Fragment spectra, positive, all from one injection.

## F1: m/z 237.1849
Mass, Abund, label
69.0699, 316, C5H9+ (C10H16O2 lost)
81.0699, 281, C6H9+ (C9H16O2 lost)
93.0699, 257, C7H9+ (C8H16O2 lost)
95.0855, 499, C7H11+ (C8H14O2 lost)
107.0855, 474, C8H11+ (C7H14O2 lost)
109.1011, 442, C8H13+ (C7H12O2 lost)
113.0233, 400, 
119.0855, 275, C9H11+ (C6H14O2 lost)
121.1011, 583, 
123.0804, 371, 
135.1168, 376, C10H15+ (C5H10O2 lost)
137.0961, 567, 
159.1168, 480, C12H15+ (C3H10O2 lost)
161.1325, 418, C12H17+ (C3H8O2 lost)
177.1274, 928, C12H17O+ (C3H8O lost)
177.1638, 348, C13H21+ (C2H4O2 lost)
179.1067, 663, C11H15O2+ (C4H10 lost)
179.1430, 417, C12H19O+ (C3H6O lost)
205.1223, 456, 
219.1379, 293, 
219.1743, 475, C15H23O+ (H2O lost)
237.1848, 1000, C15H25O2+ precursor
Composition C15H25O2+; not identified further. RT 530 s.

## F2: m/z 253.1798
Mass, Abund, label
81.0699, 333, C6H9+ (C9H16O3 lost)
83.0855, 289, C6H11+ (C9H14O3 lost)
95.0855, 703, C7H11+ (C8H14O3 lost)
107.0855, 328, C8H11+ (C7H14O3 lost)
109.0647, 482, C7H9O+ (C8H16O2 lost)
109.1011, 531, C8H13+ (C7H12O3 lost)
111.0804, 290, C7H11O+ (C8H14O2 lost)
119.0855, 336, C9H11+ (C6H14O3 lost)
121.1012, 311, 
123.0804, 580, 
125.0961, 250, C8H13O+ (C7H12O2 lost)
133.1011, 334, C10H13+ (C5H12O3 lost)
137.0961, 311, 
149.1325, 251, C11H17+ (C4H8O3 lost)
175.1481, 277, C13H19+ (C2H6O3 lost)
189.1638, 503, C14H21+ (CH2O2 + H2O lost)
193.1223, 301, C12H17O2+ (C3H8O lost)
202.0777, 378, 
207.1743, 257, C14H23O+ (CH2O2 lost)
221.1536, 741, C14H21O2+ (CH4O lost)
235.1692, 557, C15H23O2+ (H2O lost)
253.1798, 1000, C15H25O3+ precursor
Composition C15H25O3+; not identified further. RT 531 s.

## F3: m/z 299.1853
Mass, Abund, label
57.0699, 156, C4H9+
165.0910, 69, C10H13O2+ (C6H14O3 lost)
207.1379, 252, C13H19O2+ (C3H8O3 lost)
249.1484, 1000, C15H21O3+ (CH6O2 lost)
281.1747, 333, C16H25O4+ (H2O lost)
Composition C16H27O5+; not identified further. RT 535 s.

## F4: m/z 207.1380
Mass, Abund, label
81.0699, 164, C6H9+ (C7H10O2 lost)
93.0698, 149, C7H9+ (C6H10O2 lost)
95.0855, 197, C7H11+ (C6H8O2 lost)
105.0698, 229, C8H9+ (C5H10O2 lost)
107.0854, 193, C8H11+ (C5H8O2 lost)
109.1011, 146, C8H13+ (C5H6O2 lost)
119.0855, 502, C9H11+ (C4H8O2 lost)
121.1011, 191, 
133.1011, 397, C10H13+ (C3H6O2 lost)
147.0804, 230, C10H11O+ (C3H8O lost)
147.1168, 380, C11H15+ (C2H4O2 lost)
149.0961, 223, C10H13O+ (C3H6O lost)
149.1324, 180, C11H17+ (C2H2O2 lost)
161.0961, 182, C11H13O+ (C2H6O lost)
161.1324, 691, C12H17+ (CH2O2 lost)
165.0910, 160, C10H13O2+ (C3H6 lost)
165.1274, 179, C11H17O+ (C2H2O lost)
179.1430, 377, C12H19O+ (CO lost)
189.1273, 318, C13H17O+ (H2O lost)
189.1637, 194, 
202.0777, 157, 
207.1379, 1000, C13H19O2+ precursor
Composition C13H19O2+; not identified further. RT 529 s.

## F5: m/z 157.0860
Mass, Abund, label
43.0178, 506, C2H3O+ (C6H10O2 lost)
55.0543, 411, C4H7+ (C4H6O3 lost)
69.0699, 452, C5H9+ (C3H4O3 lost)
83.0855, 486, C6H11+ (C2H2O3 lost)
85.0284, 159, C4H5O2+ (C4H8O lost)
93.0699, 141, C7H9+ (CH2O2 + H2O lost)
97.0648, 1000, C6H9O+ (C2H4O2 lost)
97.1011, 576, 
99.0440, 426, C5H7O2+ (C3H6O lost)
99.0804, 183, C6H11O+ (C2H2O2 lost)
111.0804, 396, C7H11O+ (CH2O2 lost)
111.1168, 135, 
115.0753, 174, C6H11O2+ (C2H2O lost)
115.9641, 122, 
121.1011, 151, 
125.0596, 195, C7H9O2+ (CH4O lost)
125.0961, 329, 
129.0699, 239, 
139.0753, 254, C8H11O2+ (H2O lost)
139.1117, 162, 
142.0777, 639, 
157.0860, 247, C8H13O3+ precursor
Ion C8H13O3+, likely [M+H]+ of C8H12O3; structure open. RT 533 s.

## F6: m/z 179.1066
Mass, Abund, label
43.0178, 147, C2H3O+ (C9H12O lost)
81.0699, 96, C6H9+ (C5H6O2 lost)
91.0542, 55, C7H7+ (C4H8O2 lost)
93.0699, 82, C7H9+ (C4H6O2 lost)
95.0855, 192, C7H11+ (C4H4O2 lost)
105.0698, 110, C8H9+ (C3H6O2 lost)
107.0855, 96, C8H11+ (C3H4O2 lost)
109.0647, 76, C7H9O+ (C4H6O lost)
109.1011, 139, C8H13+ (C3H2O2 lost)
119.0855, 205, C9H11+ (C2H4O2 lost)
121.0648, 64, C8H9O+ (C3H6O lost)
121.1011, 222, 
123.0804, 104, 
123.1167, 73, C9H15+ (C2O2 lost)
133.1012, 240, C10H13+ (CH2O2 lost)
135.1168, 63, C10H15+ (CO2 lost)
136.0882, 63, 
137.0961, 714, 
151.1117, 125, C10H15O+ (CO lost)
161.0961, 189, C11H13O+ (H2O lost)
161.1325, 206, 
179.1066, 1000, C11H15O2+ precursor
Composition C11H15O2+; not identified further. RT 529 s.

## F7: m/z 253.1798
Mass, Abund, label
57.0699, 95, C4H9+ (C11H16O3 lost)
81.0699, 76, C6H9+ (C9H16O3 lost)
85.0647, 138, C5H9O+ (C10H16O2 lost)
93.0698, 69, C7H9+ (C8H16O3 lost)
95.0855, 87, C7H11+ (C8H14O3 lost)
107.0854, 61, C8H11+ (C7H14O3 lost)
109.1011, 79, C8H13+ (C7H12O3 lost)
119.0854, 89, C9H11+ (C6H14O3 lost)
121.1011, 72, 
123.0804, 104, 
133.1011, 85, C10H13+ (C5H12O3 lost)
137.0596, 166, C8H9O2+ (C7H16O lost)
137.0960, 233, 
175.1480, 93, C13H19+ (C2H6O3 lost)
179.1066, 1000, C11H15O2+ (C4H10O lost)
193.1586, 102, C13H21O+ (C2H4O2 lost)
202.0777, 72, 
203.1430, 56, C14H19O+ (CH6O2 lost)
221.1172, 93, 
221.1535, 217, C14H21O2+ (CH4O lost)
225.1848, 69, C14H25O2+ (CO lost)
253.1797, 378, C15H25O3+ precursor
Composition C15H25O3+; not identified further. RT 537 s.

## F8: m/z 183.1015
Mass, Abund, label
55.0542, 77, C4H7+ (C6H8O3 lost)
57.0335, 1000, C3H5O+ (C7H10O2 lost)
67.0542, 105, C5H7+ (C5H8O3 lost)
69.0699, 47, C5H9+ (C5H6O3 lost)
81.0699, 416, C6H9+ (C4H6O3 lost)
83.0855, 68, C6H11+ (C4H4O3 lost)
85.0648, 86, C5H9O+ (C5H6O2 lost)
91.0542, 51, C7H7+ (C3H8O3 lost)
93.0698, 114, C7H9+ (C3H6O3 lost)
95.0855, 411, C7H11+ (C3H4O3 lost)
97.1011, 51, C7H13+ (C3H2O3 lost)
105.0698, 57, C8H9+ (C2H6O3 lost)
109.1011, 57, C8H13+ (C2H2O3 lost)
111.0804, 42, C7H11O+ (C3H4O2 lost)
113.9636, 96, 
119.0855, 69, C9H11+ (CH2O2 + H2O lost)
123.0804, 162, 
123.1168, 54, 
137.0961, 45, 
137.1324, 216, 
147.1168, 109, 
165.1274, 44, 
Ion C10H15O3+, likely [M+H]+ of C10H14O3; structure open. RT 533 s.

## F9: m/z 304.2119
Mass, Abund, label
113.0596, 67, C6H9O2+ (C9H21NO3 lost)
125.0597, 47, C7H9O2+ (C8H21NO3 lost)
153.1274, 243, C10H17O+ (C5H13NO4 lost)
163.1117, 43, C11H15O+ (C4H15NO4 lost)
177.1274, 109, C12H17O+ (C3H13NO4 lost)
187.1118, 49, C13H15O+ (C2H15NO4 lost)
195.1379, 54, C12H19O2+ (C3H11NO3 lost)
202.0777, 49, 
205.1223, 258, C13H17O2+ (C2H13NO3 lost)
223.1328, 401, C13H19O3+ (C2H11NO2 lost)
241.1434, 1000, C13H21O4+ (C2H9NO lost)
255.1591, 329, C14H23O4+ (CH7NO lost)
Ion C15H30NO5+, likely [M+NH4]+ of C15H26O5; structure open. RT 531 s.

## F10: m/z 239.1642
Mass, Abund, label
81.0699, 132, C6H9+ (C8H14O3 lost)
85.0648, 131, C5H9O+ (C9H14O2 lost)
93.0699, 94, C7H9+ (C7H14O3 lost)
95.0855, 129, C7H11+ (C7H12O3 lost)
105.0698, 85, C8H9+ (C6H14O3 lost)
107.0854, 80, C8H11+ (C6H12O3 lost)
109.1011, 79, C8H13+ (C6H10O3 lost)
119.0855, 141, C9H11+ (C5H12O3 lost)
121.1012, 107, 
123.0804, 264, 
133.1011, 103, C10H13+ (C4H10O3 lost)
137.0960, 91, 
147.1168, 208, C11H15+ (C3H8O3 lost)
161.1325, 368, C12H17+ (C2H6O3 lost)
165.1274, 453, C11H17O+ (C3H6O2 lost)
171.1168, 95, 
179.1430, 451, C12H19O+ (C2H4O2 lost)
189.1274, 367, C13H17O+ (CH6O2 lost)
202.0777, 159, 
207.1379, 1000, C13H19O2+ (CH4O lost)
221.1536, 142, C14H21O2+ (H2O lost)
239.1642, 619, C14H23O3+ precursor
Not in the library, but it fragments like Methyl jasmonate (CCC=CCC1C(=O)CCC1CC(=O)OC) offset by +14.0157 = +CH2. Likely C14H22O3, observed as [M+H]+. Probably one more CH2 (methylated form or homolog); the site is not known. The formula is firmer than the structure. RT 536 s.

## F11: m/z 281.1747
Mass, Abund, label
57.0699, 113, C4H9+
109.1011, 40, C8H13+ (C8H12O4 lost)
123.0804, 45, 
165.0910, 118, C10H13O2+ (C6H12O2 lost)
165.1274, 54, C11H17O+ (C5H8O3 lost)
202.0777, 120, 
207.1379, 402, C13H19O2+ (C3H6O2 lost)
249.1485, 1000, C15H21O3+ (CH4O lost)
281.1747, 172, C16H25O4+ precursor
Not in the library, but it fragments like Methyl jasmonate (CCC=CCC1C(=O)CCC1CC(=O)OC) offset by +56.0262 = +C3H4O. That gives C16H24O4 ([M+H]+). The scaffold is a hypothesis. RT 536 s.

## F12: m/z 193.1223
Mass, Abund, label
81.0699, 154, C6H9+ (C6H8O2 lost)
93.0699, 138, C7H9+ (C5H8O2 lost)
95.0855, 191, C7H11+ (C5H6O2 lost)
105.0698, 210, C8H9+ (C4H8O2 lost)
107.0855, 267, C8H11+ (C4H6O2 lost)
109.0647, 172, C7H9O+ (C5H8O lost)
109.1011, 246, C8H13+ (C4H4O2 lost)
119.0855, 309, C9H11+ (C3H6O2 lost)
121.1011, 130, 
123.0804, 181, 
123.1168, 183, C9H15+ (C3H2O2 lost)
133.1012, 386, C10H13+ (C2H4O2 lost)
135.0804, 261, C9H11O+ (C3H6O lost)
135.1168, 174, C10H15+ (C2H2O2 lost)
137.0961, 121, 
147.1168, 428, C11H15+ (CH2O2 lost)
151.0753, 184, C9H11O2+ (C3H6 lost)
151.1117, 582, C10H15O+ (C2H2O lost)
165.1274, 153, C11H17O+ (CO lost)
175.1117, 359, C12H15O+ (H2O lost)
175.1481, 245, 
193.1223, 1000, C12H17O2+ precursor
Composition C12H17O2+; not identified further. RT 532 s.

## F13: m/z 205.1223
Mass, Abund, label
81.0699, 57, C6H9+ (C7H8O2 lost)
93.0698, 68, C7H9+ (C6H8O2 lost)
105.0698, 49, C8H9+ (C5H8O2 lost)
107.0855, 69, C8H11+ (C5H6O2 lost)
117.0698, 48, C9H9+ (C4H8O2 lost)
119.0855, 83, C9H11+ (C4H6O2 lost)
121.0647, 54, C8H9O+ (C5H8O lost)
121.1011, 92, 
131.0855, 101, C10H11+ (C3H6O2 lost)
135.0804, 56, C9H11O+ (C4H6O lost)
135.1168, 60, C10H15+ (C3H2O2 lost)
145.1011, 252, C11H13+ (C2H4O2 lost)
147.1168, 62, C11H15+ (C2H2O2 lost)
149.0961, 55, C10H13O+ (C3H4O lost)
159.1168, 229, C12H15+ (CH2O2 lost)
163.1117, 161, C11H15O+ (C2H2O lost)
177.0910, 67, C11H13O2+ (C2H4 lost)
177.1273, 295, C12H17O+ (CO lost)
187.1117, 130, C13H15O+ (H2O lost)
187.1481, 61, 
202.0777, 139, 
205.1222, 1000, C13H17O2+ precursor
Composition C13H17O2+; not identified further. RT 531 s.

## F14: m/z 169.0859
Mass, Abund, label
43.0178, 129, C2H3O+ (C7H10O2 lost)
57.0335, 55, C3H5O+ (C6H8O2 lost)
57.0699, 50, C4H9+ (C5H4O3 lost)
71.0491, 43, C4H7O+ (C5H6O2 lost)
71.0855, 48, C5H11+ (C4H2O3 lost)
81.0699, 364, C6H9+ (C3H4O3 lost)
85.0648, 64, C5H9O+ (C4H4O2 lost)
95.0855, 81, C7H11+ (C2H2O3 lost)
99.0804, 73, C6H11O+ (C3H2O2 lost)
109.0647, 1000, C7H9O+ (C2H4O2 lost)
109.1011, 65, 
111.0440, 176, C6H7O2+ (C3H6O lost)
113.0597, 45, C6H9O2+ (C3H4O lost)
123.0804, 427, 
123.1168, 106, 
127.0753, 114, C7H11O2+ (C2H2O lost)
141.0910, 52, C8H13O2+ (CO lost)
141.1274, 157, 
151.0754, 55, C9H11O2+ (H2O lost)
151.1117, 46, 
169.0859, 292, C9H13O3+ precursor
Composition C9H13O3+; not identified further. RT 529 s.

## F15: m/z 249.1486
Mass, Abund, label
95.0855, 290, C7H11+ (C8H10O3 lost)
107.0855, 258, C8H11+ (C7H10O3 lost)
109.1011, 452, C8H13+ (C7H8O3 lost)
119.0855, 343, C9H11+ (C6H10O3 lost)
121.1011, 318, 
123.0804, 227, 
133.1011, 338, C10H13+ (C5H8O3 lost)
135.1168, 216, C10H15+ (C5H6O3 lost)
137.0960, 215, 
147.1168, 267, C11H15+ (C4H6O3 lost)
161.0961, 207, C11H13O+ (C4H8O2 lost)
161.1325, 260, C12H17+ (C3H4O3 lost)
171.1168, 311, C13H15+ (C2H6O3 lost)
175.1117, 216, C12H15O+ (C3H6O2 lost)
189.0910, 269, C12H13O2+ (C3H8O lost)
189.1274, 458, C13H17O+ (C2H4O2 lost)
202.0777, 281, 
203.1430, 219, C14H19O+ (CH2O2 lost)
207.1379, 322, C13H19O2+ (C2H2O lost)
217.1223, 469, C14H17O2+ (CH4O lost)
231.1379, 247, C15H19O2+ (H2O lost)
249.1485, 1000, C15H21O3+ precursor
Composition C15H21O3+; not identified further. Possibly an in-source product of F11. RT 536 s.

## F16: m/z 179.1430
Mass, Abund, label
43.0178, 210, C2H3O+ (C10H16 lost)
81.0699, 131, C6H9+ (C6H10O lost)
91.0542, 81, C7H7+ (C5H12O lost)
93.0699, 129, C7H9+ (C5H10O lost)
95.0855, 287, C7H11+ (C5H8O lost)
105.0698, 141, C8H9+ (C4H10O lost)
107.0855, 130, C8H11+ (C4H8O lost)
109.0648, 127, C7H9O+ (C5H10 lost)
109.1012, 209, C8H13+ (C4H6O lost)
119.0855, 284, C9H11+ (C3H8O lost)
121.0648, 100, C8H9O+ (C4H10 lost)
121.1012, 288, 
123.0804, 132, 
123.1168, 82, C9H15+ (C3H4O lost)
133.1012, 290, C10H13+ (C2H6O lost)
135.1168, 96, C10H15+ (C2H4O lost)
136.0883, 87, 
137.0961, 1000, 
151.1117, 153, C10H15O+ (C2H4 lost)
161.0961, 291, 
161.1325, 244, C12H17+ (H2O lost)
179.1430, 623, C12H19O+ precursor
Composition C12H19O+; not identified further. RT 528 s.

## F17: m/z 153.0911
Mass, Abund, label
43.0178, 262, C2H3O+ (C7H10O lost)
55.0178, 76, C3H3O+ (C6H10O lost)
55.0542, 52, C4H7+ (C5H6O2 lost)
57.0335, 51, C3H5O+ (C6H8O lost)
69.0699, 168, C5H9+ (C4H4O2 lost)
79.0542, 95, C6H7+ (C3H6O2 lost)
81.0699, 77, C6H9+ (C3H4O2 lost)
83.0491, 168, C5H7O+ (C4H6O lost)
83.0855, 82, C6H11+ (C3H2O2 lost)
93.0698, 579, C7H9+ (C2H4O2 lost)
95.0491, 169, C6H7O+ (C3H6O lost)
95.0855, 137, C7H11+ (C2H2O2 lost)
97.0648, 121, C6H9O+ (C3H4O lost)
107.0855, 341, C8H11+ (CH2O2 lost)
109.1011, 125, C8H13+ (CO2 lost)
111.0440, 73, C6H7O2+ (C3H6 lost)
111.0804, 1000, C7H11O+ (C2H2O lost)
125.0596, 67, C7H9O2+ (C2H4 lost)
125.0960, 216, C8H13O+ (CO lost)
135.0804, 147, C9H11O+ (H2O lost)
135.1168, 183, 
153.0910, 656, C9H13O2+ precursor
Composition C9H13O2+; not identified further. RT 529 s.

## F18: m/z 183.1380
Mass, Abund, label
55.0543, 81, C4H7+ (C7H12O2 lost)
57.0335, 1000, C3H5O+ (C8H14O lost)
67.0542, 120, C5H7+ (C6H12O2 lost)
69.0699, 74, C5H9+ (C6H10O2 lost)
81.0699, 535, C6H9+ (C5H10O2 lost)
83.0855, 69, C6H11+ (C5H8O2 lost)
85.0648, 95, C5H9O+ (C6H10O lost)
93.0699, 115, C7H9+ (C4H10O2 lost)
95.0855, 548, C7H11+ (C4H8O2 lost)
97.1012, 63, C7H13+ (C4H6O2 lost)
105.0698, 82, C8H9+ (C3H10O2 lost)
109.1011, 84, C8H13+ (C3H6O2 lost)
113.9636, 200, 
119.0855, 91, C9H11+ (C2H8O2 lost)
123.0804, 378, 
123.1168, 83, C9H15+ (C2H4O2 lost)
137.0961, 94, 
137.1325, 311, C10H17+ (CH2O2 lost)
147.1168, 125, C11H15+ (2 H2O lost)
154.9902, 65, 
165.1274, 69, C11H17O+ (H2O lost)
183.1379, 121, C11H19O2+ precursor
Composition C11H19O2+; not identified further. RT 535 s.

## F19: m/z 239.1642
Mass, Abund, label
57.0335, 256, C3H5O+ (C11H18O2 lost)
81.0699, 205, C6H9+ (C8H14O3 lost)
93.0699, 156, C7H9+ (C7H14O3 lost)
95.0491, 217, C6H7O+ (C8H16O2 lost)
95.0855, 224, C7H11+ (C7H12O3 lost)
105.0699, 174, C8H9+ (C6H14O3 lost)
109.0648, 508, C7H9O+ (C7H14O2 lost)
119.0855, 286, C9H11+ (C5H12O3 lost)
121.1012, 216, 
123.0804, 381, 
137.0961, 172, 
147.1169, 181, C11H15+ (C3H8O3 lost)
161.1325, 618, C12H17+ (C2H6O3 lost)
165.0911, 153, C10H13O2+ (C4H10O lost)
165.1274, 157, C11H17O+ (C3H6O2 lost)
179.1067, 188, C11H15O2+ (C3H8O lost)
179.1431, 282, C12H19O+ (C2H4O2 lost)
189.1274, 184, C13H17O+ (CH6O2 lost)
202.0777, 172, 
207.1380, 689, C13H19O2+ (CH4O lost)
221.1536, 570, C14H21O2+ (H2O lost)
239.1642, 1000, C14H23O3+ precursor
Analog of Methyl jasmonate (CCC=CCC1C(=O)CCC1CC(=O)OC); mass difference +14.0157, +CH2. That gives C14H22O3 ([M+H]+). The formula is firmer than the structure. RT 528 s.

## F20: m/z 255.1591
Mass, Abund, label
81.0699, 117, C6H9+ (C8H14O4 lost)
83.0491, 78, C5H7O+ (C9H16O3 lost)
93.0698, 94, C7H9+ (C7H14O4 lost)
95.0855, 85, C7H11+ (C7H12O4 lost)
97.0648, 156, C6H9O+ (C8H14O3 lost)
109.1012, 104, C8H13+ (C6H10O4 lost)
111.0804, 72, C7H11O+ (C7H12O3 lost)
113.0596, 141, C6H9O2+ (C8H14O2 lost)
125.0597, 191, C7H9O2+ (C7H14O2 lost)
135.1168, 144, C10H15+ (C4H8O4 lost)
145.1012, 76, C11H13+ (C3H10O4 lost)
153.1274, 1000, C10H17O+ (C4H6O3 lost)
159.1168, 103, C12H15+ (C2H8O4 lost)
163.1118, 96, C11H15O+ (C3H8O3 lost)
177.1274, 294, C12H17O+ (C2H6O3 lost)
187.1117, 124, C13H15O+ (CH8O3 lost)
195.1380, 104, C12H19O2+ (C2H4O2 lost)
202.0777, 145, 
205.1223, 390, C13H17O2+ (CH6O2 lost)
223.1328, 382, C13H19O3+ (CH4O lost)
237.1849, 73, 
241.1434, 627, C13H21O4+ (CH2 lost)
Composition C14H23O4+; not identified further. RT 530 s.

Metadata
Mass spectrometer: Orbitrap Exploris 120
Study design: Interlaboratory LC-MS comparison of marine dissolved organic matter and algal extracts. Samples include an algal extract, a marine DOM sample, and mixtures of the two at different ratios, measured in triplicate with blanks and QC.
Preparation in this study: Positive mode LC-MS/MS on an Orbitrap Exploris 120, data-dependent MS2 acquisition.
Method: positive mode, MS2, Orbitrap Exploris 120
Material: marine dissolved organic matter
Study: DOM Interlab LCMS Study - Lab 19
